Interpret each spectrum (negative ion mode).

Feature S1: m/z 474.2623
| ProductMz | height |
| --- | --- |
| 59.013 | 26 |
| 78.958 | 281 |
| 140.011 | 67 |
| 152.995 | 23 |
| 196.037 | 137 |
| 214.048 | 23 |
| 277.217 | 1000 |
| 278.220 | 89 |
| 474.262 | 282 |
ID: Level 3: LPE 18:3 | C23H42NO7P | [M-H]-. Energy setting: 27.5.
Assigned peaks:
  m/z 277.217 C18H29O2-
  m/z 474.262 precursor

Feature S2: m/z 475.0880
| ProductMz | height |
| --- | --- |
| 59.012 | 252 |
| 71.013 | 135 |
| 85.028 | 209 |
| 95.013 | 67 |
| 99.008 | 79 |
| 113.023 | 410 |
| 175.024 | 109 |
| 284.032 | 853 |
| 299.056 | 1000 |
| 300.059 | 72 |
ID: C22H20O12, [M-H]-, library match (level 2). SMILES COc1c(OC2OC(C(=O)O)C(O)C(O)C2O)cc2oc(-c3ccccc3O)cc(=O)c2c1O The isomer 6-O-Methylscutellarin (COc1c(OC2OC(C(=O)O)C(O)C(O)C2O)cc2oc(-c3ccc(O)cc3)cc(=O)c2c1O) fits about as well. Energy setting: 27.5.
Assigned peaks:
  m/z 284.032 C15H8O6-•
  m/z 299.056 C16H11O6-

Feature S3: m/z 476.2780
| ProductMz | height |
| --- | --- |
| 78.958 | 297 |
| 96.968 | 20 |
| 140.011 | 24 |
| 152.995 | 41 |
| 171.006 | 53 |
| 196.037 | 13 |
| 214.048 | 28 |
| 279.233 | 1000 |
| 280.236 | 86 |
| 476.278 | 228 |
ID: Fragments are those of a lysophosphatidylethanolamine. Mass fits LPE 18:2, C23H44NO7P, as [M-H]-. Energy setting: 27.5.
Assigned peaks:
  m/z 279.233 C18H31O2-
  m/z 476.278 precursor

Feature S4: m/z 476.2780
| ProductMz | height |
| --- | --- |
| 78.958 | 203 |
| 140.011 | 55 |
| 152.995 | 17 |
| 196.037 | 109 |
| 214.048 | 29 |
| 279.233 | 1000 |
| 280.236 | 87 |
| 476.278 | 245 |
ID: Lipid: LPE 18:2 (C23H44NO7P, [M-H]-). Energy setting: 27.5.
Assigned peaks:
  m/z 279.233 C18H31O2-
  m/z 476.278 precursor

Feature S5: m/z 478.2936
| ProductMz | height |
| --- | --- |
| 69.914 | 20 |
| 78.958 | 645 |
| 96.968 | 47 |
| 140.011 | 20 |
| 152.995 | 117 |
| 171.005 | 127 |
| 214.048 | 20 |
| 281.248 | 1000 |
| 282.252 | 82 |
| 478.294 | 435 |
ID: [M-H]- of LPE 18:1, C23H46NO7P (rule-based lipid annotation). Energy setting: 27.5.
Assigned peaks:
  m/z 281.248 C18H33O2-
  m/z 478.294 precursor

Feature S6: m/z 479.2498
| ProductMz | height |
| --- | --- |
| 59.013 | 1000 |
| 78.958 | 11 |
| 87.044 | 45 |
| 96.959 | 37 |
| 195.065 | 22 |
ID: Unknown. Energy setting: 27.5.

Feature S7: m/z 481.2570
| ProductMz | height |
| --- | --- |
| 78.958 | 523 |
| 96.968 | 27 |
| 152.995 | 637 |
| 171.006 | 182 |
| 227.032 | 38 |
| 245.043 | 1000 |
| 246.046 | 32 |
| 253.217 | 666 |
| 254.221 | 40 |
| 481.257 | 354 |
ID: Lipid: LPG 16:1 (C22H43O9P, [M-H]-). Energy setting: 27.5.
Assigned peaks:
  m/z 245.043 C6H14O8P-
  m/z 253.217 C16H29O2-
  m/z 481.257 precursor

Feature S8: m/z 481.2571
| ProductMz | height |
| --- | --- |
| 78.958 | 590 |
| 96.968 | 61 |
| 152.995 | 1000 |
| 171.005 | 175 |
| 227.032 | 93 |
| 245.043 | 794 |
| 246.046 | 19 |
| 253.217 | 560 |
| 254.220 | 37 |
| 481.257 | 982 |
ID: [M-H]- of LPG 16:1, C22H43O9P (rule-based lipid annotation). Energy setting: 27.5.
Assigned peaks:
  m/z 245.043 C6H14O8P-
  m/z 253.217 C16H29O2-
  m/z 481.257 precursor

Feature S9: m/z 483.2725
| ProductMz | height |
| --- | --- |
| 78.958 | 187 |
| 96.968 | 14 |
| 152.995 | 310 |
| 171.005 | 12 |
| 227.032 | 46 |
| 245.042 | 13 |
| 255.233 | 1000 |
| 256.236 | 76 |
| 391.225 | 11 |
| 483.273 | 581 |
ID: [M-H]- of LPG 16:0, C22H45O9P (rule-based lipid annotation). Energy setting: 27.5.
Assigned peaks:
  m/z 227.032 C6H12O7P-
  m/z 255.233 C16H31O2-
  m/z 483.273 precursor

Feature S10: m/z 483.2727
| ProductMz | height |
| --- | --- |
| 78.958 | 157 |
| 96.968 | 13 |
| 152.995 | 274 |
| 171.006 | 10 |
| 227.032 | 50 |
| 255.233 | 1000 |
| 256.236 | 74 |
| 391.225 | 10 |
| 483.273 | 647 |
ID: LPG 16:0, C22H45O9P, [M-H]-; lysophosphatidylglycerol by its class-specific fragments. The spectrum gives chain length, not branching or attachment site. Energy setting: 27.5.
Assigned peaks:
  m/z 227.032 C6H12O7P-
  m/z 255.233 C16H31O2-
  m/z 483.273 precursor

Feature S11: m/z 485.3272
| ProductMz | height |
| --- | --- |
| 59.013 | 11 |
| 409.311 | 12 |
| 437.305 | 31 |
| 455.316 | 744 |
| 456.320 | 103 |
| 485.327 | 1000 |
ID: The ion is C30H45O5-. Estimated probability 1.00. Energy setting: 27.5.
Assigned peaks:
  m/z 455.316 C29H43O4-
  m/z 485.327 precursor

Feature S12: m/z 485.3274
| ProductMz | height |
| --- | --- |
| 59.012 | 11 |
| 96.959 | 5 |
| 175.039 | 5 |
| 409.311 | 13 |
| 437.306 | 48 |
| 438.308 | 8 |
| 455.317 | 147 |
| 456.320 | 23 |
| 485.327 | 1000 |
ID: The ion is C30H45O5-. Estimated probability 1.00. Energy setting: 27.5.
Assigned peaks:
  m/z 409.311 C28H41O2-
  m/z 437.306 C29H41O3-
  m/z 455.317 C29H43O4-
  m/z 485.327 precursor

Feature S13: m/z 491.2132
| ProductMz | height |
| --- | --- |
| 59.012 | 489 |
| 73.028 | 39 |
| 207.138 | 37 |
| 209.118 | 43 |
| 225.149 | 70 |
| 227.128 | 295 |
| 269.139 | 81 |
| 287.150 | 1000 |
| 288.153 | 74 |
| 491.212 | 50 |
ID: C22H35O12-; most likely C22H36O12 as [M-H]-. No structure assigned. Estimated probability 0.98. Energy setting: 27.5.
Assigned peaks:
  m/z 269.139 C14H21O5-
  m/z 287.150 C14H23O6-
  m/z 491.212 precursor

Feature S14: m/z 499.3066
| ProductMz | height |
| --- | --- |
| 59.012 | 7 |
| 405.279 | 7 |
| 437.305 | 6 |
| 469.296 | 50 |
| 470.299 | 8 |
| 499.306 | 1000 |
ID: C30H43O6-; most likely C30H44O6 as [M-H]-. No structure assigned. Estimated probability 0.99. Energy setting: 27.5.
Structure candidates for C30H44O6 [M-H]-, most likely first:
  CC1CCC2(C(=O)O)CCC3(C)C(=CC(=O)C4C5(C)CCC(=O)C(C)(CO)C5CCC43C)C2C1(C)O: 7%
  C=C1CCC2(C(=O)O)CCC3(C)C(=CCC4C5(C)CC(O)C(O)C(C=O)(CO)C5CCC43C)C2C1C: 5%
  none of these: 88%
Assigned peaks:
  m/z 469.296 C29H41O5-
  m/z 499.306 precursor

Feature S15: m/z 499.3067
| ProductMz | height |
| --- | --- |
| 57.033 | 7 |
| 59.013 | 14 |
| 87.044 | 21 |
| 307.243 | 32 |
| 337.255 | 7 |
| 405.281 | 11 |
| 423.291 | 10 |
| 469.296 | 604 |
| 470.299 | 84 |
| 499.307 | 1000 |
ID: C30H43O6-; most likely C30H44O6 as [M-H]-. No structure assigned. Estimated probability 0.99. Energy setting: 27.5.
Structure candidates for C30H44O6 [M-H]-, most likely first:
  CC1CCC2(C(=O)O)CCC3(C)C(=CC(=O)C4C5(C)CCC(=O)C(C)(CO)C5CCC43C)C2C1(C)O: 7%
  C=C1CCC2(C(=O)O)CCC3(C)C(=CCC4C5(C)CC(O)C(O)C(C=O)(CO)C5CCC43C)C2C1C: 5%
  none of these: 88%
Assigned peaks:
  m/z 469.296 C29H41O5-
  m/z 499.307 precursor

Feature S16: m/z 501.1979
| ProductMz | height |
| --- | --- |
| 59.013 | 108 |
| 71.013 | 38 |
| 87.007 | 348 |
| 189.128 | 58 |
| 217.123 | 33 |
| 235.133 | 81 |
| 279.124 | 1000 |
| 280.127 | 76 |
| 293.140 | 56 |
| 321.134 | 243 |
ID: The ion is C23H33O12-. Estimated probability 0.97. Energy setting: 27.5.
Assigned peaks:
  m/z 279.124 C15H19O5-
  m/z 293.140 C16H21O5-
  m/z 321.134 C17H21O6-

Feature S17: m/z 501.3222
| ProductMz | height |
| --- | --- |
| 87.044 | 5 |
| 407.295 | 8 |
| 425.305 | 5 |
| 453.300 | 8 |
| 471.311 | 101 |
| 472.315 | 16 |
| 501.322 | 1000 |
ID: The ion is C30H45O6-. Estimated probability 1.00. Energy setting: 27.5.
Assigned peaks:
  m/z 471.311 C29H43O5-
  m/z 501.322 precursor

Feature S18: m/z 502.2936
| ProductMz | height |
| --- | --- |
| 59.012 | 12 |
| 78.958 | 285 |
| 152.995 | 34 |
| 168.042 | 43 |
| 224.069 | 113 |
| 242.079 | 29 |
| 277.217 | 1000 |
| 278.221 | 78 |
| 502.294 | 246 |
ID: C25H45NO7P-; most likely C25H46NO7P as [M-H]-. No structure assigned. Estimated probability 0.99. Energy setting: 27.5.
Structure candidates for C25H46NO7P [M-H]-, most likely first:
  CCC=CCC=CCC=CCCCCCCCC(=O)OCC(O)COP(=O)(O)OCCN(C)C: 43%
  none of these: 57%
Assigned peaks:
  m/z 277.217 C18H29O2-
  m/z 502.294 precursor

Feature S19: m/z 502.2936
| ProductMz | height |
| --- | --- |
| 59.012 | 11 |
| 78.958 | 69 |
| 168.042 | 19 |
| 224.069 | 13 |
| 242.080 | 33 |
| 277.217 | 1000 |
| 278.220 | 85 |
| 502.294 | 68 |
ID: C25H45NO7P-; most likely C25H46NO7P as [M-H]-. No structure assigned. Estimated probability 0.99. Energy setting: 27.5.
Structure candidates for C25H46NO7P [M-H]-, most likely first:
  CCC=CCC=CCC=CCCCCCCCC(=O)OCC(O)COP(=O)(O)OCCN(C)C: 43%
  none of these: 57%
Assigned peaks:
  m/z 277.217 C18H29O2-
  m/z 502.294 precursor

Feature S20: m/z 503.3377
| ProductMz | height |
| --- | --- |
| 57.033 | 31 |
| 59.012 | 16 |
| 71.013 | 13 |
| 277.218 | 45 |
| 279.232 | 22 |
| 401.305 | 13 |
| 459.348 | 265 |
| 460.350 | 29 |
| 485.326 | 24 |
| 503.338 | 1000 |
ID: The ion is C30H47O6-. Estimated probability 0.99. Energy setting: 27.5.
Assigned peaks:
  m/z 277.218 C18H29O2-
  m/z 459.348 C29H47O4-
  m/z 503.338 precursor

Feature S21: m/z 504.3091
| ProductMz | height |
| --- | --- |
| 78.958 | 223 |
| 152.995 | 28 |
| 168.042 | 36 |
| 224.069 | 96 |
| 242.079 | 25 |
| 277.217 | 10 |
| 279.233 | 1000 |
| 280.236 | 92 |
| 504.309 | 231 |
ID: C25H47NO7P-; most likely C25H48NO7P as [M-H]-. No structure assigned. Estimated probability 0.99. Energy setting: 27.5.
Structure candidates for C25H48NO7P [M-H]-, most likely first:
  CCCCCC=CCC=CCCCCCCCC(=O)OCC(O)COP(=O)(O)OCCN(C)C (in silico): 13%
  CCCCCC=CCC=CCCCCCCCC(=O)OC(CO)COP(=O)(O)OCCN(C)C: 13%
  none of these: 74%
Assigned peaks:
  m/z 279.233 C18H31O2-
  m/z 504.309 precursor

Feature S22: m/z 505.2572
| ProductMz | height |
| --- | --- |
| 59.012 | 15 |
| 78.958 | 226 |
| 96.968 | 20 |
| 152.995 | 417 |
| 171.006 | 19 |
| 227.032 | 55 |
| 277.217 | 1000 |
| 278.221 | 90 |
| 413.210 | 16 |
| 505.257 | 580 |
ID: Lipid: LPG 18:3 (C24H43O9P, [M-H]-). Energy setting: 27.5.
Assigned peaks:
  m/z 227.032 C6H12O7P-
  m/z 277.217 C18H29O2-
  m/z 505.257 precursor

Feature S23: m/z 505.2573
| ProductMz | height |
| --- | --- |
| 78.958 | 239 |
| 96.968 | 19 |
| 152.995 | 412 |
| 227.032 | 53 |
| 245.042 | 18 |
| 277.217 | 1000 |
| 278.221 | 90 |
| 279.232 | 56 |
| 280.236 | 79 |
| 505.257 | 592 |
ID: Lipid: LPG 18:3 (C24H43O9P, [M-H]-). The chain is known only by its carbons and double bonds. Energy setting: 27.5.
Assigned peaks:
  m/z 277.217 C18H29O2-
  m/z 505.257 precursor

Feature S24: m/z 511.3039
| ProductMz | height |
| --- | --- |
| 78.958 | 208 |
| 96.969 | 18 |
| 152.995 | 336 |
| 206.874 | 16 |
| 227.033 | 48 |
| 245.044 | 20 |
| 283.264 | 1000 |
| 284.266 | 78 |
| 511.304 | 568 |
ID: Lipid: LPG 18:0 (C24H49O9P, [M-H]-). Energy setting: 27.5.
Assigned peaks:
  m/z 227.033 C6H12O7P-
  m/z 283.264 C18H35O2-
  m/z 511.304 precursor

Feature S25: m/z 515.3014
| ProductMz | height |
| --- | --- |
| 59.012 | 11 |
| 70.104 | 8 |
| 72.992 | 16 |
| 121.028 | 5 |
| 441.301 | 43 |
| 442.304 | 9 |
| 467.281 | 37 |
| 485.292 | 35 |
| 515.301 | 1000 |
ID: C30H43O7-; most likely C30H44O7 as [M-H]-. No structure assigned. Estimated probability 0.96. Energy setting: 27.5.
Assigned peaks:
  m/z 441.301 C28H41O4-
  m/z 467.281 C29H39O5-
  m/z 485.292 C29H41O6-
  m/z 515.301 precursor

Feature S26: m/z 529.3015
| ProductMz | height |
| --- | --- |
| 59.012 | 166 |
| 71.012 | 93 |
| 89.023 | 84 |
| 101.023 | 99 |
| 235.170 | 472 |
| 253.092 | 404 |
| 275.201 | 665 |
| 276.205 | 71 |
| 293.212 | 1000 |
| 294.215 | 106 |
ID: The ion is C27H45O10-. Class: Fatty Acyls. Estimated probability 0.98. Energy setting: 27.5.
Assigned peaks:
  m/z 253.092 C9H17O8-
  m/z 275.201 C18H27O2-
  m/z 293.212 C18H29O3-

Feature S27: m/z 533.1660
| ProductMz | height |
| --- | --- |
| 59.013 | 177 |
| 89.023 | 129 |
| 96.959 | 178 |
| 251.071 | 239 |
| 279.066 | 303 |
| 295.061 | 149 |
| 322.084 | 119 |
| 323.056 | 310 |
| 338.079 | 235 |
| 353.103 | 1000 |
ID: C26H29O12-; most likely C26H30O12 as [M-H]-. No structure assigned. Estimated probability 0.95. Energy setting: 27.5.
Assigned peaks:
  m/z 279.066 C17H11O4-
  m/z 295.061 C17H11O5-
  m/z 323.056 C18H11O6-
  m/z 353.103 C20H17O6-

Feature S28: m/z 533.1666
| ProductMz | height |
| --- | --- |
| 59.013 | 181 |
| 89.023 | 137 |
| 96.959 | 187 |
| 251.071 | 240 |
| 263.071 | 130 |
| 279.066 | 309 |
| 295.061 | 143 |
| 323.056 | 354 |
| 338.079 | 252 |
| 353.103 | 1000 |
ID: C26H29O12-; most likely C26H30O12 as [M-H]-. No structure assigned. Estimated probability 0.95. Energy setting: 27.5.
Assigned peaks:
  m/z 251.071 C16H11O3-
  m/z 279.066 C17H11O4-
  m/z 295.061 C17H11O5-
  m/z 323.056 C18H11O6-
  m/z 338.079 C19H14O6-•
  m/z 353.103 C20H17O6-

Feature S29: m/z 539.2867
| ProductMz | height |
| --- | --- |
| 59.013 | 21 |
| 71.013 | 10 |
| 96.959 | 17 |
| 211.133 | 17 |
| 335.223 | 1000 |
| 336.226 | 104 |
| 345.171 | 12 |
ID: C28H43O10-; most likely C28H44O10 as [M-H]-. No structure assigned. Estimated probability 0.98. Energy setting: 27.5.
Assigned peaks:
  m/z 335.223 C20H31O4-

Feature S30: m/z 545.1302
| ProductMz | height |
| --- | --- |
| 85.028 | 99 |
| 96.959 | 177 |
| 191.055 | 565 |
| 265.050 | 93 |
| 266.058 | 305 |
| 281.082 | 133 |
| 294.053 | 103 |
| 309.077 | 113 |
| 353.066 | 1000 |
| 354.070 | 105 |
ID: The ion is C26H25O13-. Estimated probability 1.00. Energy setting: 27.5.
Assigned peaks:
  m/z 265.050 C16H9O4-
  m/z 266.058 C16H10O4-•
  m/z 281.082 C17H13O4-
  m/z 294.053 C17H10O5-•
  m/z 309.077 C18H13O5-
  m/z 353.066 C19H13O7-

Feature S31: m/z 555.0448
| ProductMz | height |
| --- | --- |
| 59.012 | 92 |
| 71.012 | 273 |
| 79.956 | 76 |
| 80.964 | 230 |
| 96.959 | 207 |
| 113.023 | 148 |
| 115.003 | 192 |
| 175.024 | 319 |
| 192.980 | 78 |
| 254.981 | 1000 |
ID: No annotation. Energy setting: 27.5.

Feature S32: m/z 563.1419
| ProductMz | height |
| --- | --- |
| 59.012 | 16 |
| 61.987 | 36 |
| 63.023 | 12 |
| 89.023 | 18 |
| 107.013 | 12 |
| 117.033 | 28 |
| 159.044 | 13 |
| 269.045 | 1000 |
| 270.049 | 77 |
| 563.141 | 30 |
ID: Apiin, C26H28O14, [M-H]-, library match (level 2). SMILES C(O)C1OC(Oc2cc(O)c3c(=O)cc(-c4ccc(O)cc4)oc3c2)C(OC2OCC(O)(CO)C2O)C(O)C1O Stereochemistry is not determined. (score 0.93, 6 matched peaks). Energy setting: 27.5.
Assigned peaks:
  m/z 269.045 C15H9O5-
  m/z 563.141 precursor

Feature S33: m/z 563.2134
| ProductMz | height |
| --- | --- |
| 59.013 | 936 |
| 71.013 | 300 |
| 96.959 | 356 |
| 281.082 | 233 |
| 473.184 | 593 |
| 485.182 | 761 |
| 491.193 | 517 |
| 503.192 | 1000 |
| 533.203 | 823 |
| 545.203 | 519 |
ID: The ion is C28H35O12-. Estimated probability 1.00. Energy setting: 27.5.
Assigned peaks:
  m/z 281.082 C17H13O4-
  m/z 473.184 C25H29O9-
  m/z 485.182 C26H29O9-
  m/z 491.193 C25H31O10-
  m/z 503.192 C26H31O10-
  m/z 533.203 C27H33O11-
  m/z 545.203 C28H33O11-

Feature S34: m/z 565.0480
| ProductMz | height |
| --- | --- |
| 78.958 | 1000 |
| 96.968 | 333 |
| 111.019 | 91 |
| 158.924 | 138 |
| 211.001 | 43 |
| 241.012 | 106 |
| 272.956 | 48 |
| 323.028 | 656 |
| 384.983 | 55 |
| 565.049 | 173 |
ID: Uridine diphosphate glucose, C15H24N2O17P2, [M-H]-, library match (level 2). SMILES O=c1ccn(C2OC(COP(=O)(O)OP(=O)(O)OC3OC(CO)C(O)C(O)C3O)C(O)C2O)c(=O)[nH]1 Isomers are not excluded. Energy setting: 27.5.
Assigned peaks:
  m/z 323.028 C13H9NO9-•
  m/z 384.983 C10H10O14P-
  m/z 565.049 precursor

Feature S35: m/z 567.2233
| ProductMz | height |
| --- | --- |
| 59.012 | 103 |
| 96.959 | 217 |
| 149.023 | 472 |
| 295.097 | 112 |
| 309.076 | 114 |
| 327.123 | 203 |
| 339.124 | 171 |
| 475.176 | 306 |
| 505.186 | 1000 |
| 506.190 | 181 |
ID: C31H35O10-; most likely C31H36O10 as [M-H]-. No structure assigned. Estimated probability 0.98. Energy setting: 27.5.
Assigned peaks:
  m/z 339.124 C20H19O5-
  m/z 475.176 C28H27O7-
  m/z 505.186 C29H29O8-

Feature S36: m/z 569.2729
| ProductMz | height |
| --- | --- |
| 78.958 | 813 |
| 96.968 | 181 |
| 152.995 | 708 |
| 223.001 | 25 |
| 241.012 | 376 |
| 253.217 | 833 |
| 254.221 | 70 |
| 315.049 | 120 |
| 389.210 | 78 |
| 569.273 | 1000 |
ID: Level 3: LPI 16:1 | C25H47O12P | [M-H]-. Energy setting: 27.5.
Assigned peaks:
  m/z 241.012 C6H10O8P-
  m/z 253.217 C16H29O2-
  m/z 315.049 C9H16O10P-
  m/z 389.210 C19H34O6P-
  m/z 569.273 precursor

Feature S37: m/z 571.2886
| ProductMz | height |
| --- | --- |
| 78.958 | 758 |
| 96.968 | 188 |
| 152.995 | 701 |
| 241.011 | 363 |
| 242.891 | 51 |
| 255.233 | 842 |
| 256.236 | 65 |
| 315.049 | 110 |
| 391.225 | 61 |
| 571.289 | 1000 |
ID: Fragments are those of a lysophosphatidylinositol. Mass fits LPI 16:0, C25H49O12P, as [M-H]-. Energy setting: 27.5.
Assigned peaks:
  m/z 241.011 C6H10O8P-
  m/z 255.233 C16H31O2-
  m/z 315.049 C9H16O10P-
  m/z 571.289 precursor

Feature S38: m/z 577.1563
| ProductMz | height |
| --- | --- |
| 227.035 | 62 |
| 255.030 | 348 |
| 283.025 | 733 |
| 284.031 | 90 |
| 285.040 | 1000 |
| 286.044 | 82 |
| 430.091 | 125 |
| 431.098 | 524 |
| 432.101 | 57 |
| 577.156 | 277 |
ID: Putatively Kaempferitrin (C27H30O14, [M-H]-): C1(O)C(O)C(C)OC(Oc2cc(O)c3c(=O)c(OC4OC(C)C(O)C(O)C4O)c(-c4ccc(O)cc4)oc3c2)C1O Regioisomers cannot be ruled out by MS2. Energy setting: 27.5.
Assigned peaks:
  m/z 227.035 C13H7O4-
  m/z 285.040 C15H9O6-
  m/z 430.091 C21H18O10-•
  m/z 577.156 precursor

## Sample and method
Species named by the depositors: Taraxacum mongolicum
Instrument: Q Exactive
Study: Reference metabolome of Taraxacum mongolicum, several tissues, redundant spectra removed
